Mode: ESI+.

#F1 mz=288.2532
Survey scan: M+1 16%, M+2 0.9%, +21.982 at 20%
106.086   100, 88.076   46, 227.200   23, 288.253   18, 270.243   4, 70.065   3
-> [M+H]+ of Lauryl diethanolamide (C16H33NO3); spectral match. CCCCCCCCCCCC(=O)N(CCO)CCO Branching and double-bond position are not determined by this spectrum. Class: Lipids and lipid-like molecules > Fatty Acyls. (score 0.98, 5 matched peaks). Eluted at 1387 s. CE 30.

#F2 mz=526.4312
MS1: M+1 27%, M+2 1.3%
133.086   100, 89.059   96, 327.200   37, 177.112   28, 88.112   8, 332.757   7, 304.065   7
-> Ion C27H60NO8+, likely [M+NH4]+ of C27H56O8; structure open. Class: Organooxygen compounds. Estimated probability 0.98. Eluted at 1388 s. CE 30.
Ranked candidates for C27H56O8 [M+NH4]+: CCCCCCCCCCCCCOCCOCCOCCOCCOCCOCCOCCO, p=19%; CCCCCCCCCCCC(C)OCCOCCOCCOCCOCCOCCOCCO (in silico), p=10%; none of these, p=71%

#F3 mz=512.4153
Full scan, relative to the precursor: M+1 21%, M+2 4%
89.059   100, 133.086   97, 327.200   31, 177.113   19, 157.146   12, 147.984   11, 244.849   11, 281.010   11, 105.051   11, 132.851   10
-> Ion C26H58NO8+, likely [M+NH4]+ of C26H54O8; structure open. Class: Organooxygen compounds. Estimated probability 0.94. Eluted at 1388 s. CE 30.
Ranked candidates for C26H54O8 [M+NH4]+: Dodecylheptaglycol, CCCCCCCCCCCCOCCOCCOCCOCCOCCOCCOCCO, p=30%; CCCCCCCCCCC(C)OCCOCCOCCOCCOCCOCCOCCO (in silico), p=5%; none of these, p=65%

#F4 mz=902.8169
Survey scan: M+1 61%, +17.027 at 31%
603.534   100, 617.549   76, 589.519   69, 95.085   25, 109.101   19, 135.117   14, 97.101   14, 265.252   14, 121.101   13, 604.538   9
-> [M+NH4]+ of TG 54:3, C57H104O6 (rule-based lipid annotation). Eluted at 1389 s. CE 30.

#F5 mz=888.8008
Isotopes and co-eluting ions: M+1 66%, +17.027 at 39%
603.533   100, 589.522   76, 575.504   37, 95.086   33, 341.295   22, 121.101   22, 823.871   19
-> Lipid: TG 53:3 (C56H102O6, [M+NH4]+). Eluted at 1389 s. CE 30.

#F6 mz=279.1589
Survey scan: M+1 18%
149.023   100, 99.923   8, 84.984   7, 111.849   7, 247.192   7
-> Ion formula C16H23O4+; adduct and structure open. Class: Benzene and substituted derivatives. Estimated probability 0.96. Eluted at 1391 s. CE 30.
Ranked candidates for C16H22O4 [M+H]+: Dibutyl phthalate, CCCCOC(=O)c1ccccc1C(=O)OCCCC, p=26%; Diisobutyl phthalate, CC(C)COC(=O)c1ccccc1C(=O)OCC(C)C, p=5%; Octyl hydrogen phthalate, CCCCCCCCOC(=O)c1ccccc1C(=O)O, p=4%; none of these, p=65%

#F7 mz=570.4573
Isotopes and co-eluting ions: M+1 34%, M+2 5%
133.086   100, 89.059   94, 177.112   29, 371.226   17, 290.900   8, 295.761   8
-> Ion C29H64NO9+, likely [M+NH4]+ of C29H60O9; structure open. Class: Organooxygen compounds. Estimated probability 0.95. Eluted at 1391 s. CE 30.
Ranked candidates for C29H60O9 [M+NH4]+: CCCCCCCCCCCC(C)OCCOCCOCCOCCOCCOCCOCCOCCO, p=26%; CCCCCCCCCCCCCOCCOCCOCCOCCOCCOCCOCCOCCO, p=14%; CCCCCCCCCCC(CC)OCCOCCOCCOCCOCCOCCOCCOCCO (in silico), p=4%; CCCCCCC(CCCCCC)OCCOCCOCCOCCOCCOCCOCCOCCO (in silico), p=3%; none of these, p=53%

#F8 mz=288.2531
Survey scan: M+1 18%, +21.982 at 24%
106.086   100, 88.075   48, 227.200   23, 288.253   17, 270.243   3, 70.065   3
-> Putatively Lauryl diethanolamide (C16H33NO3, [M+H]+): C(CCCCCCC)CCCC(=O)N(CCO)CCO Chain, branch and double-bond positions are not determined. Compound class: Fatty Acyls. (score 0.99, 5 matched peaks). Eluted at 1392 s. CE 30.

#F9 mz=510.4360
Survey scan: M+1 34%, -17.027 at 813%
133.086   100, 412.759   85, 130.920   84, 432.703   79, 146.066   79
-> No confident match or formula. Eluted at 1393 s. CE 30.

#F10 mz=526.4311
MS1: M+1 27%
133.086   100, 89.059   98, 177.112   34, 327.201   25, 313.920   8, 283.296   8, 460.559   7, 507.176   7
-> Ion C27H60NO8+, likely [M+NH4]+ of C27H56O8; structure open. Class: Organooxygen compounds. Estimated probability 0.97. Eluted at 1393 s. CE 30.
Ranked candidates for C27H56O8 [M+NH4]+: CCCCCCCCCCCCCOCCOCCOCCOCCOCCOCCOCCO, p=19%; CCCCCCCCCCCC(C)OCCOCCOCCOCCOCCOCCOCCO (in silico), p=10%; none of these, p=71%

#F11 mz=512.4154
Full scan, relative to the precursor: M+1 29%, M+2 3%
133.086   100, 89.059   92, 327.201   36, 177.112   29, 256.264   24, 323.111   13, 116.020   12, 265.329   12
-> Ion formula C26H58NO8+; adduct and structure open. Class: Organooxygen compounds. Estimated probability 0.99. Eluted at 1394 s. CE 30.

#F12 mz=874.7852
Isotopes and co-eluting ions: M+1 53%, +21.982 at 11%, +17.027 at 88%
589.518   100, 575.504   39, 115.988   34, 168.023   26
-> Ion C55H104NO6+, likely [M+NH4]+ of C55H100O6; structure open. Class: Glycerolipids. Estimated probability 0.93. Eluted at 1395 s. CE 30.

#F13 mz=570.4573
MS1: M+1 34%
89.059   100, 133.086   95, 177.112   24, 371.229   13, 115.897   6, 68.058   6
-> Ion C29H64NO9+, likely [M+NH4]+ of C29H60O9; structure open. Class: Organooxygen compounds. Estimated probability 0.95. Eluted at 1396 s. CE 30.
Ranked candidates for C29H60O9 [M+NH4]+: CCCCCCCCCCCC(C)OCCOCCOCCOCCOCCOCCOCCOCCO, p=26%; CCCCCCCCCCCCCOCCOCCOCCOCCOCCOCCOCCOCCO, p=14%; CCCCCCCCCCC(CC)OCCOCCOCCOCCOCCOCCOCCOCCO (in silico), p=4%; CCCCCCC(CCCCCC)OCCOCCOCCOCCOCCOCCOCCOCCO (in silico), p=3%; none of these, p=53%

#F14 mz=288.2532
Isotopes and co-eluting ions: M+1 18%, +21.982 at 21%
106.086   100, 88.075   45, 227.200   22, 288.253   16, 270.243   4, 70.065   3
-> [M+H]+, C16H33NO3, CCCCCCCCCCCC(=O)N(CCO)CCO, Lauryl diethanolamide [level 2] Chain, branch and double-bond positions are not determined. Compound class: Lipids and lipid-like molecules / Fatty Acyls. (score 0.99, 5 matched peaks). Eluted at 1397 s. CE 30.

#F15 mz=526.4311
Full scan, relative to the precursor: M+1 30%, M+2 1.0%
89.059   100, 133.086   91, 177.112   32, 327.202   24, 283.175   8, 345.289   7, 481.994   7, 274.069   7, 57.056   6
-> Ion C27H60NO8+, likely [M+NH4]+ of C27H56O8; structure open. Class: Organooxygen compounds. Estimated probability 0.98. Eluted at 1399 s. CE 30.
Ranked candidates for C27H56O8 [M+NH4]+: CCCCCCCCCCCCCOCCOCCOCCOCCOCCOCCOCCO, p=19%; CCCCCCCCCCCC(C)OCCOCCOCCOCCOCCOCCOCCO (in silico), p=10%; none of these, p=71%

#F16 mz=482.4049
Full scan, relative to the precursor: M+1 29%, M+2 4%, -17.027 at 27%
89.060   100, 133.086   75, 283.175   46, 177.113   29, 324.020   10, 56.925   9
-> Ion C25H56NO7+, likely [M+NH4]+ of C25H52O7; structure open. Class: Organooxygen compounds. Estimated probability 0.93. Eluted at 1399 s. CE 30.
Ranked candidates for C25H52O7 [M+NH4]+: CCCCCCCCCCCCCOCCOCCOCCOCCOCCOCCO, p=28%; CCCCCCCCCCCC(C)OCCOCCOCCOCCOCCOCCO (in silico), p=6%; none of these, p=66%

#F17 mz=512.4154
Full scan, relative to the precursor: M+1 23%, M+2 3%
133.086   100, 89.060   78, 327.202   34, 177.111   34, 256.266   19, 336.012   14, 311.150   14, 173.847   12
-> Ion C26H58NO8+, likely [M+NH4]+ of C26H54O8; structure open. Class: Organooxygen compounds. Estimated probability 0.94. Eluted at 1400 s. CE 30.
Ranked candidates for C26H54O8 [M+NH4]+: Dodecylheptaglycol, CCCCCCCCCCCCOCCOCCOCCOCCOCCOCCOCCO, p=30%; CCCCCCCCCCC(C)OCCOCCOCCOCCOCCOCCOCCO (in silico), p=5%; none of these, p=65%

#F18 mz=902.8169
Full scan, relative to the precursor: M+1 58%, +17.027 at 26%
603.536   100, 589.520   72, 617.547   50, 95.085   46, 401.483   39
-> triacylglycerol; TG 54:3; C57H104O6; [M+NH4]+. Eluted at 1401 s. CE 30.

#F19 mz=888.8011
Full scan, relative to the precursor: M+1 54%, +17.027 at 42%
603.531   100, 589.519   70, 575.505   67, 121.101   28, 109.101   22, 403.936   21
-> triacylglycerol; TG 53:3; C56H102O6; [M+NH4]+. Eluted at 1401 s. CE 30.

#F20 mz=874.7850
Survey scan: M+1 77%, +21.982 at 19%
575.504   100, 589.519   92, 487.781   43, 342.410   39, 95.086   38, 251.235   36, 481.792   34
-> triacylglycerol; TG 52:3; C55H100O6; [M+NH4]+. Eluted at 1401 s. CE 30.

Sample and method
Species: Caenorhabditis elegans
MS platform: Thermo Orbitrap ID-X Tribrid
Study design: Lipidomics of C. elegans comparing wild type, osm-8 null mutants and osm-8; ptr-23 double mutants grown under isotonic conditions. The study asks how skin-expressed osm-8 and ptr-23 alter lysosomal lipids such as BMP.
Sample: genotype: wild type; medium: NGM plates with OP50, 51 mM NaCl; time: day 1 adult; method: positive mode lipidomics, C18; material: whole worms (day 1 adults)
Data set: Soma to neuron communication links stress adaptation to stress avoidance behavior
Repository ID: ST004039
